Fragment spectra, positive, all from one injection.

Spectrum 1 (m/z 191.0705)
159.044[100] "C10H7O2+";191.070[82] "C11H11O3+ precursor";131.049[19] "C9H7O+";119.086[7] "C9H11+";103.055[5] "C8H7+";79.055[4] "C6H7+";132.057[4];95.050[4];91.055[4];149.060[3];77.039[3];135.080[3]
-> Composition C11H11O3+; not identified further. Retention time: 2.3 min.

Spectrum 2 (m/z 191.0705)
159.044[100] "C10H7O2+";191.070[81] "C11H11O3+ precursor";131.049[18] "C9H7O+";119.086[7] "C9H11+";95.050[5] "C6H7O+";103.055[4] "C8H7+";79.055[4];132.057[3];135.081[3];91.055[3];149.060[2];163.075[2]
-> Composition C11H11O3+; not identified further. Retention time: 2.3 min.

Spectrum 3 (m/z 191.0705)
159.044[100] "C10H7O2+";191.070[79] "C11H11O3+ precursor";131.049[19] "C9H7O+";119.086[8] "C9H11+";103.055[5] "C8H7+";95.050[5] "C6H7O+";79.055[4];132.057[3];149.060[3];91.055[3];135.080[3];77.039[2]
-> Composition C11H11O3+; not identified further. Retention time: 2.4 min.

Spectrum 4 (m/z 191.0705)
159.044[100] "C10H7O2+";191.070[84] "C11H11O3+ precursor";131.049[20] "C9H7O+";119.086[7] "C9H11+";103.055[5] "C8H7+";95.050[5] "C6H7O+";79.055[4];91.055[3];132.057[3];149.060[3]
-> Composition C11H11O3+; not identified further. Retention time: 2.5 min.

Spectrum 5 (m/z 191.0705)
159.044[100] "C10H7O2+";191.070[80] "C11H11O3+ precursor";131.049[17] "C9H7O+";119.086[7] "C9H11+";103.055[5] "C8H7+";95.050[4] "C6H7O+";79.055[4] "C6H7+";135.080[3];132.057[3];77.039[3];149.060[3];91.055[2]
-> Composition C11H11O3+; not identified further. Retention time: 2.6 min.

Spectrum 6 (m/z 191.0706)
159.044[100] "C10H7O2+";191.070[83] "C11H11O3+ precursor";131.049[18] "C9H7O+";119.086[8] "C9H11+";103.055[5] "C8H7+";95.050[5] "C6H7O+";79.055[4] "C6H7+";132.057[4];91.055[3];77.039[3];149.060[2];135.081[2]
-> Composition C11H11O3+; not identified further. Retention time: 2.7 min.

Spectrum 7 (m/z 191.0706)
159.044[100] "C10H7O2+";191.070[81] "C11H11O3+ precursor";131.049[19] "C9H7O+";119.086[6] "C9H11+";103.055[6] "C8H7+";132.057[5];95.050[4] "C6H7O+";79.055[3] "C6H7+";149.060[3] "C9H9O2+";135.081[3] "C9H11O+";91.055[2] "C7H7+";167.977[2]
-> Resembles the [M+H-H2O]+ spectrum of Sinapyl alcohol (COc1cc(C=CCO)cc(OC)c1O, m/z 193.0859); the precursor differs by -H2. Ion formula C11H11O3+. The scaffold is a hypothesis. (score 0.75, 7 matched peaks). Retention time: 2.8 min.

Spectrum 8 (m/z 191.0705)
159.044[100] "C10H7O2+";191.070[82] "C11H11O3+ precursor";131.049[18] "C9H7O+";119.086[8] "C9H11+";103.055[6] "C8H7+";132.057[4];95.050[4];79.055[4];135.081[3];149.060[2]
-> Composition C11H11O3+; not identified further. Retention time: 2.9 min.

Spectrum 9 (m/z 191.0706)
159.044[100] "C10H7O2+";191.070[77] "C11H11O3+ precursor";131.049[19] "C9H7O+";119.086[6] "C9H11+";132.057[5];103.055[5] "C8H7+";79.055[4];95.050[3];91.055[3];149.060[3];135.081[2];123.092[2]
-> Composition C11H11O3+; not identified further. Retention time: 3.0 min.

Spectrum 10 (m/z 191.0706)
159.044[100] "C10H7O2+";191.070[84] "C11H11O3+ precursor";131.049[19] "C9H7O+";103.055[6] "C8H7+";119.086[6] "C9H11+";132.057[4];95.050[4] "C6H7O+";79.055[4] "C6H7+";91.055[3] "C7H7+";135.081[3] "C9H11O+";149.060[3] "C9H9O2+";77.039[2] "C6H5+";167.977[2];123.092[2]
-> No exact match. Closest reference: Sinapyl alcohol, COc1cc(C=CCO)cc(OC)c1O ([M+H-H2O]+ 193.0859), shifted by -2.0157 (-H2). That gives C11H11O3+. The formula is firmer than the structure. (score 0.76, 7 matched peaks). Retention time: 3.0 min.

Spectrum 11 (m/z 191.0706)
159.044[100] "C10H7O2+";191.070[78] "C11H11O3+ precursor";131.049[18] "C9H7O+";119.086[8] "C9H11+";103.055[4] "C8H7+";95.050[4] "C6H7O+";79.055[4] "C6H7+";167.977[3];149.060[3];91.055[2];135.081[2];132.057[2]
-> Composition C11H11O3+; not identified further. Retention time: 3.1 min.

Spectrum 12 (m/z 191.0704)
159.044[100] "C10H7O2+";191.070[83] "C11H11O3+ precursor";131.049[17] "C9H7O+";119.086[8] "C9H11+";103.055[6] "C8H7+";95.050[5] "C6H7O+";132.057[4];79.055[4];139.982[3];135.081[3];123.092[3];91.055[3];149.060[2];77.039[2]
-> Composition C11H11O3+; not identified further. Retention time: 3.2 min.

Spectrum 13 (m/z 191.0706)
159.044[100] "C10H7O2+";191.070[83] "C11H11O3+ precursor";131.049[19] "C9H7O+";119.086[7] "C9H11+";79.055[5] "C6H7+";103.055[5] "C8H7+";95.050[3];91.055[3];167.978[3];149.060[3];132.057[3];135.081[2];117.070[2];139.982[2]
-> Composition C11H11O3+; not identified further. Retention time: 3.3 min.

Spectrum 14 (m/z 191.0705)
159.044[100] "C10H7O2+";191.070[85] "C11H11O3+ precursor";131.049[19] "C9H7O+";119.086[7] "C9H11+";103.055[6] "C8H7+";95.050[5] "C6H7O+";91.055[4] "C7H7+";79.055[4];167.977[3];132.057[3];123.091[3];149.060[2];139.983[2]
-> Composition C11H11O3+; not identified further. Retention time: 3.4 min.

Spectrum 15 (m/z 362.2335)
362.233[100] "C21H32NO4+ precursor";330.207[31] "C20H28NO3+";244.133[12] "C15H18NO2+";312.196[9] "C20H26NO2+";256.133[4];158.060[4] "C10H8NO+";344.223[3] "C21H30NO3+";176.071[2] "C10H10NO2+";130.065[2] "C9H8N+";276.160[2] "C16H22NO3+";214.123[2] "C14H16NO+";309.214[1];210.128[1];301.205[1];344.185[1];151.052[1];267.024[1];121.871[1];107.027[1];276.123[1];250.255[1];93.034[1];148.077[1];86.023[1]
-> Likely formula C21H31NO4 ([M+H]+, ion C21H32NO4+). Retention time: 3.4 min.

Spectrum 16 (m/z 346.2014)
346.201[100] "C20H28NO4+ precursor";193.073[26] "C10H11NO3+•";328.191[11] "C20H26NO3+";176.071[7] "C10H10NO2+";260.128[7] "C15H18NO3+";194.081[6] "C10H12NO3+";174.055[6] "C10H8NO2+";242.118[6] "C15H16NO2+";132.081[5] "C9H10N+";314.211[5];310.181[3] "C20H24NO2+";266.191[3] "C19H24N+";175.063[2];284.202[2] "C19H26NO+";130.065[2] "C9H8N+";259.121[2];193.111[2];244.097[1] "C14H14NO3+";200.108[1] "C13H14NO+";258.876[1];254.119[1];160.077[1] "C10H10NO+"
-> Composition C20H28NO4+; not identified further. Retention time: 3.5 min.

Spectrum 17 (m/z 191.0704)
159.044[100] "C10H7O2+";191.070[84] "C11H11O3+ precursor";131.049[20] "C9H7O+";119.086[10] "C9H11+";103.055[5] "C8H7+";95.050[4] "C6H7O+";123.092[4];167.978[4];132.057[3];91.055[3];79.055[3];135.081[3];149.060[2];113.964[2];139.982[2]
-> Composition C11H11O3+; not identified further. Retention time: 3.5 min.

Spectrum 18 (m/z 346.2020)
346.201[100] "C20H28NO4+ precursor";193.073[18] "C10H11NO3+•";328.191[10] "C20H26NO3+";132.081[7] "C9H10N+";194.082[6] "C10H12NO3+";176.071[5] "C10H10NO2+";328.227[4];266.190[3] "C19H24N+";174.055[3] "C10H8NO2+";242.117[3];310.179[3];309.202[2];260.128[2] "C15H18NO3+";222.076[1] "C11H12NO4+";130.066[1] "C9H8N+";157.887[1]
-> Composition C20H28NO4+; not identified further. Retention time: 3.6 min.

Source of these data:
Sample origin: Stachytarpheta cayennensis
Instrument: Q Exactive
Preparation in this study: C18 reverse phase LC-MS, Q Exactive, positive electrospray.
Latitude and longitude as deposited: 21.64 N, 158.07 W
Material: plant
Method: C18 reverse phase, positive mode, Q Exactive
Extract: methanol-water (4:1)
Dataset: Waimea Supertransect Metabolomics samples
